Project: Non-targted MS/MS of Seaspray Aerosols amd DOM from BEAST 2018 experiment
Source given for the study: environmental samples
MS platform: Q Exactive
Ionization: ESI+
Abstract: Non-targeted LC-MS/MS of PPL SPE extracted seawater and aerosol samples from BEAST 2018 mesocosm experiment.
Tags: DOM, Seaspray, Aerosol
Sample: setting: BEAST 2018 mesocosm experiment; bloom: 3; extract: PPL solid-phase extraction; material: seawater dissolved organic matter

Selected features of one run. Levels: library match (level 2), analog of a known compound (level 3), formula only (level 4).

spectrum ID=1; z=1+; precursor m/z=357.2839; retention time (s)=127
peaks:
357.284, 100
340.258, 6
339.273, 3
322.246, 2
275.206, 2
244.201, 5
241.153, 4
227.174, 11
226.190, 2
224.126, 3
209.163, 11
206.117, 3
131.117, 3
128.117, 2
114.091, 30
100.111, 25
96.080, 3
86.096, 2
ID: C18H37N4O3+; most likely C18H36N4O3 as [M+H]+. No structure assigned. Estimated probability 0.96.
Assigned peaks: m/z 86.096 C5H12N+; m/z 96.080 C6H10N+; m/z 100.111 C6H14N+; m/z 114.091 C6H12NO+; m/z 128.117 C6H14N3+; m/z 131.117 C6H15N2O+; m/z 209.163 C12H21N2O+; m/z 226.190 C12H24N3O+; m/z 227.174 C12H23N2O2+; m/z 241.153 C12H21N2O3+; m/z 244.201 C12H26N3O2+; m/z 275.206 C12H27N4O3+; m/z 322.246 C18H32N3O2+; m/z 339.273 C18H35N4O2+; m/z 340.258 C18H34N3O3+; m/z 357.284 precursor

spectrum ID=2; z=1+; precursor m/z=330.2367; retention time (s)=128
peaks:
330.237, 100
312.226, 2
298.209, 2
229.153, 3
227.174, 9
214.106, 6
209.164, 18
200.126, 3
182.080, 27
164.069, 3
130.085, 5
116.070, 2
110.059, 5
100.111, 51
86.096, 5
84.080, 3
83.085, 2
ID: C16H32N3O4+; most likely C16H31N3O4 as [M+H]+. No structure assigned. Likely class: Carboxylic acids and derivatives. Estimated probability 0.75.
Assigned peaks: m/z 83.085 C6H11+; m/z 84.080 C5H10N+; m/z 86.096 C5H12N+; m/z 100.111 C6H14N+; m/z 110.059 C6H8NO+; m/z 116.070 C5H10NO2+; m/z 130.085 C6H12NO2+; m/z 164.069 C9H10NO2+; m/z 200.126 C10H18NO3+; m/z 209.164 C12H21N2O+; m/z 214.106 C10H16NO4+; m/z 227.174 C12H23N2O2+; m/z 229.153 C11H21N2O3+; m/z 312.226 C16H30N3O3+; m/z 330.237 precursor

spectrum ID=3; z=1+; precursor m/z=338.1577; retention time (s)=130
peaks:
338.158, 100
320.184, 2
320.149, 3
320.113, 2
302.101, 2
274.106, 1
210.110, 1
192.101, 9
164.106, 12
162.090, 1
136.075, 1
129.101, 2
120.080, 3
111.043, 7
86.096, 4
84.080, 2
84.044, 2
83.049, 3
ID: Ion formula probably C17H24NO6+. Estimated probability 0.68.
Assigned peaks: m/z 83.049 C5H7O+; m/z 84.044 C4H6NO+; m/z 84.080 C5H10N+; m/z 86.096 C5H12N+; m/z 111.043 C6H7O2+; m/z 120.080 C8H10N+; m/z 136.075 C8H10NO+; m/z 162.090 C10H12NO+; m/z 164.106 C10H14NO+; m/z 192.101 C11H14NO2+; m/z 210.110 C11H16NO3+; m/z 274.106 C15H16NO4+; m/z 338.158 precursor

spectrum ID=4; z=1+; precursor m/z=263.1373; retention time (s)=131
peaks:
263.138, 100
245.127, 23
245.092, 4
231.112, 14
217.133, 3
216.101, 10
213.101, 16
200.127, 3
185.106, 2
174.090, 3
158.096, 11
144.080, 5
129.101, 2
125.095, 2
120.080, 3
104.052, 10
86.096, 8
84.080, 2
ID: Composition C14H19N2O3+; not identified further. Estimated probability 1.00.
Assigned peaks: m/z 84.080 C5H10N+; m/z 86.096 C5H12N+; m/z 120.080 C8H10N+; m/z 125.095 C8H13O+; m/z 129.101 C6H13N2O+; m/z 144.080 C10H10N+; m/z 158.096 C11H12N+; m/z 174.090 C11H12NO+; m/z 185.106 C12H13N2+; m/z 213.101 C13H13N2O+; m/z 216.101 C13H14NO2+; m/z 217.133 C13H17N2O+; m/z 231.112 C13H15N2O2+; m/z 245.127 C14H17N2O2+; m/z 263.138 precursor

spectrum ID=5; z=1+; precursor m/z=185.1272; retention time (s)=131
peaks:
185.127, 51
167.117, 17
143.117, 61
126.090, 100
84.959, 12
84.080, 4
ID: Composition C9H17N2O2+; not identified further. Estimated probability 1.00.
Assigned peaks: m/z 84.080 C5H10N+; m/z 126.090 C7H12NO+; m/z 143.117 C7H15N2O+; m/z 167.117 C9H15N2O+; m/z 185.127 precursor

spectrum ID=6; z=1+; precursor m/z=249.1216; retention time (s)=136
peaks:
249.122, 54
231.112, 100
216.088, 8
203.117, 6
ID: C13H17N2O3+; most likely C13H16N2O3 as [M+H]+. No structure assigned. Estimated probability 0.95.
Assigned peaks: m/z 203.117 C12H15N2O+; m/z 231.112 C13H15N2O2+; m/z 249.122 precursor

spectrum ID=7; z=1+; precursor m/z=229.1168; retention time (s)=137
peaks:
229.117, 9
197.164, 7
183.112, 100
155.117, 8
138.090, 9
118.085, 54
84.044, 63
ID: Formula C10H16N2O4, ion [M+H]+. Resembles Pyroglutamylvaline (CC(C)C(NC(=O)C1CCC(=O)N1)C(=O)O) but not peak for peak; possibly an isomer. Compound class: Carboxylic acids and derivatives.
Assigned peaks: m/z 84.044 C4H6NO+; m/z 118.085 C5H12NO2+; m/z 138.090 C8H12NO+; m/z 155.117 C8H15N2O+; m/z 183.112 C9H15N2O2+; m/z 229.117 precursor

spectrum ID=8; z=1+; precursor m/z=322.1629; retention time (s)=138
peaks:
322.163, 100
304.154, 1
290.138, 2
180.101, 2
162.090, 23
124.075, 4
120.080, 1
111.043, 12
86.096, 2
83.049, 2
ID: Composition C17H24NO5+; not identified further. Estimated probability 0.97.
Assigned peaks: m/z 83.049 C5H7O+; m/z 86.096 C5H12N+; m/z 111.043 C6H7O2+; m/z 120.080 C8H10N+; m/z 124.075 C7H10NO+; m/z 162.090 C10H12NO+; m/z 180.101 C10H14NO2+; m/z 290.138 C16H20NO4+; m/z 322.163 precursor

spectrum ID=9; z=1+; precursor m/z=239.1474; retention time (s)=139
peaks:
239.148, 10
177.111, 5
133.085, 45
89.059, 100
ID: Composition C10H23O6+; not identified further. Likely class: Organooxygen compounds. May be an in-source fragment. Estimated probability 1.00.
Assigned peaks: m/z 89.059 C4H9O2+; m/z 133.085 C6H13O3+; m/z 177.111 C8H17O4+; m/z 239.148 precursor

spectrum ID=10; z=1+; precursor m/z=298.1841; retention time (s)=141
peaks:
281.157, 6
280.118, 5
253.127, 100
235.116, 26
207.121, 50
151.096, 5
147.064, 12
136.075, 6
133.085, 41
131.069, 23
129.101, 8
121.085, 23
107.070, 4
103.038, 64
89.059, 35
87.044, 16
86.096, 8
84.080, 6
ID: C12H28NO7+; most likely C12H24O7 as [M+NH4]+. No structure assigned. Likely class: Carboxylic acids and derivatives. Estimated probability 0.96.
Assigned peaks: m/z 87.044 C4H7O2+; m/z 89.059 C4H9O2+; m/z 103.038 C4H7O3+; m/z 107.070 C4H11O3+; m/z 121.085 C5H13O3+; m/z 131.069 C6H11O3+; m/z 133.085 C6H13O3+; m/z 147.064 C6H11O4+; m/z 151.096 C6H15O4+; m/z 207.121 C9H19O5+; m/z 235.116 C10H19O6+; m/z 253.127 C10H21O7+; m/z 281.157 C12H25O7+
Possible structures for C12H24O7 [M+NH4]+ (probability): CCOC(=O)COCCOCCOCCOCCO, p=48%; something else, p=52%

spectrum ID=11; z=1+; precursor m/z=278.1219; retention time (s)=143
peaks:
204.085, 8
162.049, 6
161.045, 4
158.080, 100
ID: C11H20NO7+; most likely C11H19NO7 as [M+H]+. No structure assigned. Likely class: Carboxylic acids and derivatives. Estimated probability 0.95.
Assigned peaks: m/z 158.080 C7H12NO3+; m/z 204.085 C8H14NO5+

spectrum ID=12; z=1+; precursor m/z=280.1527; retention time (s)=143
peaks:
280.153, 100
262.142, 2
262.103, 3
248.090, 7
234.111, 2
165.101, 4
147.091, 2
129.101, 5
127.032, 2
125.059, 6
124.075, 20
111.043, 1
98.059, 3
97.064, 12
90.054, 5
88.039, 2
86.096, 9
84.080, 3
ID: Composition C15H22NO4+; not identified further. Estimated probability 0.99.
Assigned peaks: m/z 84.080 C5H10N+; m/z 86.096 C5H12N+; m/z 88.039 C3H6NO2+; m/z 90.054 C3H8NO2+; m/z 97.064 C6H9O+; m/z 98.059 C5H8NO+; m/z 111.043 C6H7O2+; m/z 124.075 C7H10NO+; m/z 125.059 C7H9O2+; m/z 234.111 C13H16NO3+; m/z 262.142 C15H20NO3+; m/z 280.153 precursor

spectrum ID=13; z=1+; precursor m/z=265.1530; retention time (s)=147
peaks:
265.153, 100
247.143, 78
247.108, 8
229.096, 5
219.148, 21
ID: Composition C14H21N2O3+; not identified further. Estimated probability 1.00.
Assigned peaks: m/z 219.148 C13H19N2O+; m/z 247.143 C14H19N2O2+; m/z 265.153 precursor
Possible structures for C14H20N2O3 [M+H]+ (probability): CC(C)C(NC(=O)CNCc1ccccc1)C(=O)O, p=5%; Phenylalanylvaline, CC(C)C(NC(=O)C(N)Cc1ccccc1)C(=O)O, p=4%; Valylphenylalanine, CC(C)C(N)C(=O)NC(Cc1ccccc1)C(=O)O, p=4%; something else, p=87%

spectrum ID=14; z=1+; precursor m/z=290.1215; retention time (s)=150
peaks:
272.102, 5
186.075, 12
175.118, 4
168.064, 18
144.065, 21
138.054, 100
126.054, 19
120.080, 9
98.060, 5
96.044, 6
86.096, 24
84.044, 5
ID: Composition C12H20NO7+; not identified further. Likely class: Organooxygen compounds. Estimated probability 1.00.
Assigned peaks: m/z 84.044 C4H6NO+; m/z 86.096 C5H12N+; m/z 96.044 C5H6NO+; m/z 98.060 C5H8NO+; m/z 120.080 C8H10N+; m/z 126.054 C6H8NO2+; m/z 138.054 C7H8NO2+; m/z 144.065 C6H10NO3+; m/z 168.064 C8H10NO3+; m/z 186.075 C8H12NO4+

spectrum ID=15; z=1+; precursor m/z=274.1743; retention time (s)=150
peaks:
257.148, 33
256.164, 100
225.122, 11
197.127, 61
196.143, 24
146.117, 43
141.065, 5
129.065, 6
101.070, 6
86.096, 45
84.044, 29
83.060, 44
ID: C12H24N3O4+; most likely C12H23N3O4 as [M+H]+. No structure assigned. Likely class: Carboxylic acids and derivatives. Estimated probability 1.00.
Assigned peaks: m/z 83.060 C4H7N2+; m/z 84.044 C4H6NO+; m/z 86.096 C5H12N+; m/z 101.070 C4H9N2O+; m/z 129.065 C5H9N2O2+; m/z 141.065 C6H9N2O2+; m/z 146.117 C7H16NO2+; m/z 196.143 C10H18N3O+; m/z 197.127 C10H17N2O2+; m/z 225.122 C11H17N2O3+; m/z 256.164 C12H22N3O3+; m/z 257.148 C12H21N2O4+
Possible structures for C12H23N3O4 [M+H]+ (probability): COC(=O)C(CC(C)C)NC(=O)C(N)CCC(N)=O (in silico), p=18%; something else, p=82%

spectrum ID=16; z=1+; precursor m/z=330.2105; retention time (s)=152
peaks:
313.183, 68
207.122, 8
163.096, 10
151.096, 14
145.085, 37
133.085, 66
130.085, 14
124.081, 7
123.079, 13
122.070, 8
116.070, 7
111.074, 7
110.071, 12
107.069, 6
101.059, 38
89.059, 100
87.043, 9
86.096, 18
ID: C13H32NO8+; most likely C13H28O8 as [M+NH4]+. No structure assigned. Likely class: Glycerolipids. Estimated probability 0.96.
Assigned peaks: m/z 87.043 C4H7O2+; m/z 89.059 C4H9O2+; m/z 101.059 C5H9O2+; m/z 107.069 C4H11O3+; m/z 123.079 C8H11O+; m/z 133.085 C6H13O3+; m/z 145.085 C7H13O3+; m/z 151.096 C6H15O4+; m/z 163.096 C7H15O4+; m/z 313.183 C13H29O8+
Possible structures for C13H28O8 [M+NH4]+ (probability): OCCOCCOCCOCC(O)COCCOCCO (in silico), p=7%; OCCOCCOCCOCCOCC(O)COCCO (in silico), p=4%; pentaerythritol ethoxylate (3/4 EO/OH), OCCOCC(COCCO)(COCCO)COCCO, p=3%; something else, p=86%

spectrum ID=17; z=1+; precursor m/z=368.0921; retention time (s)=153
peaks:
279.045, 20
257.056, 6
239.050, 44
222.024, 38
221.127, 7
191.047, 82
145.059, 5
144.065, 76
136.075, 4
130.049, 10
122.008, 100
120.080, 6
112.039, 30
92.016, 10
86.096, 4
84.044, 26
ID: C12H22N3O6S2+; most likely C12H21N3O6S2 as [M+H]+. No structure assigned. Estimated probability 0.91.
Assigned peaks: m/z 84.044 C4H6NO+; m/z 86.096 C5H12N+; m/z 92.016 C2H6NOS+; m/z 112.039 C5H6NO2+; m/z 120.080 C8H10N+; m/z 130.049 C5H8NO3+; m/z 136.075 C8H10NO+; m/z 144.065 C6H10NO3+; m/z 145.059 C5H9N2O3+; m/z 191.047 C6H11N2O3S+; m/z 222.024 C7H12NO3S2+; m/z 239.050 C7H15N2O3S2+; m/z 279.045 C9H15N2O4S2+

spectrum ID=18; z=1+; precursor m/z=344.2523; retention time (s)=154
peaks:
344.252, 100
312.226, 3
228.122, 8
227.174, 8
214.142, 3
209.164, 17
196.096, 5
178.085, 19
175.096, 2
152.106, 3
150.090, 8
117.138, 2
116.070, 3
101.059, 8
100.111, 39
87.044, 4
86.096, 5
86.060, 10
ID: C17H34N3O4+; most likely C17H33N3O4 as [M+H]+. No structure assigned. Estimated probability 0.86.
Assigned peaks: m/z 86.060 C4H8NO+; m/z 86.096 C5H12N+; m/z 87.044 C4H7O2+; m/z 100.111 C6H14N+; m/z 101.059 C5H9O2+; m/z 116.070 C5H10NO2+; m/z 117.138 C6H17N2+; m/z 150.090 C9H12NO+; m/z 152.106 C9H14NO+; m/z 175.096 C8H15O4+; m/z 178.085 C10H12NO2+; m/z 209.164 C12H21N2O+; m/z 214.142 C11H20NO3+; m/z 227.174 C12H23N2O2+; m/z 228.122 C11H18NO4+; m/z 312.226 C16H30N3O3+; m/z 344.252 precursor

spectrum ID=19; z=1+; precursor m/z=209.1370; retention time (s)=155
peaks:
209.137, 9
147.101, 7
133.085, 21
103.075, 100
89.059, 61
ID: Composition C9H21O5+; not identified further. Likely class: Organooxygen compounds. Estimated probability 1.00.
Assigned peaks: m/z 89.059 C4H9O2+; m/z 103.075 C5H11O2+; m/z 133.085 C6H13O3+; m/z 147.101 C7H15O3+; m/z 209.137 precursor

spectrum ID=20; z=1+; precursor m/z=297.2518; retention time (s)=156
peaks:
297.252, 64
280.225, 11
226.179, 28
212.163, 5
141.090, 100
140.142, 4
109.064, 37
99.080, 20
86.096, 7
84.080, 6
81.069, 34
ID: Composition C17H33N2O2+; not identified further. Estimated probability 0.91.
Assigned peaks: m/z 81.069 C6H9+; m/z 84.080 C5H10N+; m/z 86.096 C5H12N+; m/z 99.080 C6H11O+; m/z 109.064 C7H9O+; m/z 140.142 C9H18N+; m/z 141.090 C8H13O2+; m/z 212.163 C12H22NO2+; m/z 226.179 C13H24NO2+; m/z 280.225 C17H30NO2+; m/z 297.252 precursor

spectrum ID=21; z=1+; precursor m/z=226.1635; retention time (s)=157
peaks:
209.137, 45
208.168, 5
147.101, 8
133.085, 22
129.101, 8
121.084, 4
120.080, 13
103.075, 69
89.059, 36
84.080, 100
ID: Composition C9H24NO5+; not identified further. Likely class: Organooxygen compounds. Estimated probability 1.00.
Assigned peaks: m/z 89.059 C4H9O2+; m/z 103.075 C5H11O2+; m/z 133.085 C6H13O3+; m/z 147.101 C7H15O3+; m/z 209.137 C9H21O5+

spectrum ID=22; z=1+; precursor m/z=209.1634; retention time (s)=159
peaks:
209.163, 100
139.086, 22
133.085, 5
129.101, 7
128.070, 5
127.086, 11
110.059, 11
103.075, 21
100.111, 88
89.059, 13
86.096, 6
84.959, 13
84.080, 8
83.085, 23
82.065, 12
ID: Composition C12H21N2O+; not identified further. Estimated probability 0.96.
Assigned peaks: m/z 82.065 C5H8N+; m/z 83.085 C6H11+; m/z 84.080 C5H10N+; m/z 86.096 C5H12N+; m/z 100.111 C6H14N+; m/z 110.059 C6H8NO+; m/z 127.086 C6H11N2O+; m/z 129.101 C6H13N2O+; m/z 139.086 C7H11N2O+; m/z 209.163 precursor

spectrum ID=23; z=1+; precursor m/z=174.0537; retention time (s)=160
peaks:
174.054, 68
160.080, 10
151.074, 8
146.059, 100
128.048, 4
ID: Composition C10H8NO2+; not identified further. Estimated probability 1.00.
Assigned peaks: m/z 128.048 C9H6N+; m/z 146.059 C9H8NO+; m/z 174.054 precursor
Possible structures (probability): (2-oxo-2,3-dihydro-1H-indol-3-yl)acetic acid, O=C(O)CC1C(O)=Nc2ccccc21 as [M+H-H2O]+, p=26%; 2-quinolinecarboxylic acid, O=C(O)c1ccc2ccccc2n1 as [M+H]+, p=4%; something else, p=70%

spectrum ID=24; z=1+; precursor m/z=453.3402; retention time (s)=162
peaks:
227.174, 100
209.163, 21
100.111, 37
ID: Composition C24H45N4O4+; not identified further. Estimated probability 0.91.
Assigned peaks: m/z 100.111 C6H14N+; m/z 209.163 C12H21N2O+; m/z 227.174 C12H23N2O2+

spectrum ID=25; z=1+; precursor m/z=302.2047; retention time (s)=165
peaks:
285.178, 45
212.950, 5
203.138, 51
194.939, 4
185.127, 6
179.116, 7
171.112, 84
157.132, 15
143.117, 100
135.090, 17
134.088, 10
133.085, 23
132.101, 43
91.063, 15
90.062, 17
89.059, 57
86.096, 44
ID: C14H28N3O4+; most likely C14H27N3O4 as [M+H]+. No structure assigned. Estimated probability 0.93.
Assigned peaks: m/z 86.096 C5H12N+; m/z 132.101 C6H14NO2+; m/z 143.117 C7H15N2O+; m/z 157.132 C8H17N2O+; m/z 171.112 C8H15N2O2+; m/z 185.127 C9H17N2O2+; m/z 203.138 C9H19N2O3+; m/z 285.178 C14H25N2O4+
Possible structures for C14H27N3O4 [M+H]+ (probability): Val-Ala-Ile, CCC(C)C(NC(=O)C(C)NC(=O)C(N)C(C)C)C(=O)O, p=12%; Val-Ala-Leu, CC(C)CC(NC(=O)C(C)NC(=O)C(N)C(C)C)C(=O)O, p=9%; something else, p=79%

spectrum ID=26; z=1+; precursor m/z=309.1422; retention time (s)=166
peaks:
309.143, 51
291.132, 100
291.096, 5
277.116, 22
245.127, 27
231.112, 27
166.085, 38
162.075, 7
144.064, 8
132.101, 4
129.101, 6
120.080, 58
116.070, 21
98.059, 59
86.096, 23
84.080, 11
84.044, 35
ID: C15H21N2O5+; most likely C15H20N2O5 as [M+H]+. No structure assigned. Likely class: Carboxylic acids and derivatives. Estimated probability 1.00.
Assigned peaks: m/z 84.044 C4H6NO+; m/z 84.080 C5H10N+; m/z 86.096 C5H12N+; m/z 98.059 C5H8NO+; m/z 116.070 C5H10NO2+; m/z 120.080 C8H10N+; m/z 129.101 C6H13N2O+; m/z 132.101 C6H14NO2+; m/z 144.064 C6H10NO3+; m/z 162.075 C6H12NO4+; m/z 166.085 C9H12NO2+; m/z 231.112 C13H15N2O2+; m/z 245.127 C14H17N2O2+; m/z 277.116 C14H17N2O4+; m/z 291.132 C15H19N2O4+; m/z 309.143 precursor

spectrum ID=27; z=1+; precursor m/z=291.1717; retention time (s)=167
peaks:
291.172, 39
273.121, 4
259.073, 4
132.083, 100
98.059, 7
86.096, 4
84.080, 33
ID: C13H27N2O3S+; most likely C13H26N2O3S as [M+H]+. No structure assigned. Likely class: Carboxylic acids and derivatives. Estimated probability 0.97.
Assigned peaks: m/z 84.080 C5H10N+; m/z 86.096 C5H12N+; m/z 98.059 C5H8NO+; m/z 132.083 C6H14NS+; m/z 291.172 precursor

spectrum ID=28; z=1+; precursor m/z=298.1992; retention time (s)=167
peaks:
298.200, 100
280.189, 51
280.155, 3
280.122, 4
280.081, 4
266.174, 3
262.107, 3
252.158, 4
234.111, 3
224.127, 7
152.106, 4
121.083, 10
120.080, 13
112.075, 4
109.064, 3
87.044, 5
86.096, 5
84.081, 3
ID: C16H28NO4+; most likely C16H27NO4 as [M+H]+. No structure assigned. Estimated probability 0.77.
Assigned peaks: m/z 84.081 C5H10N+; m/z 86.096 C5H12N+; m/z 87.044 C4H7O2+; m/z 109.064 C7H9O+; m/z 112.075 C6H10NO+; m/z 120.080 C8H10N+; m/z 152.106 C9H14NO+; m/z 224.127 C12H18NO3+; m/z 252.158 C14H22NO3+; m/z 266.174 C15H24NO3+; m/z 280.189 C16H26NO3+; m/z 298.200 precursor

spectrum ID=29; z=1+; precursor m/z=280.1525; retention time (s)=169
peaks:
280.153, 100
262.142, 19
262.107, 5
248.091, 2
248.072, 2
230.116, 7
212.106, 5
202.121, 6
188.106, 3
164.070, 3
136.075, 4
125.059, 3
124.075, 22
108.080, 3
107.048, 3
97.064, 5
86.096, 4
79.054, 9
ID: Composition C15H22NO4+; not identified further. Estimated probability 0.99.
Assigned peaks: m/z 79.054 C6H7+; m/z 86.096 C5H12N+; m/z 97.064 C6H9O+; m/z 107.048 C7H7O+; m/z 108.080 C7H10N+; m/z 124.075 C7H10NO+; m/z 125.059 C7H9O2+; m/z 136.075 C8H10NO+; m/z 164.070 C9H10NO2+; m/z 188.106 C12H14NO+; m/z 202.121 C13H16NO+; m/z 212.106 C14H14NO+; m/z 230.116 C14H16NO2+; m/z 262.142 C15H20NO3+; m/z 280.153 precursor
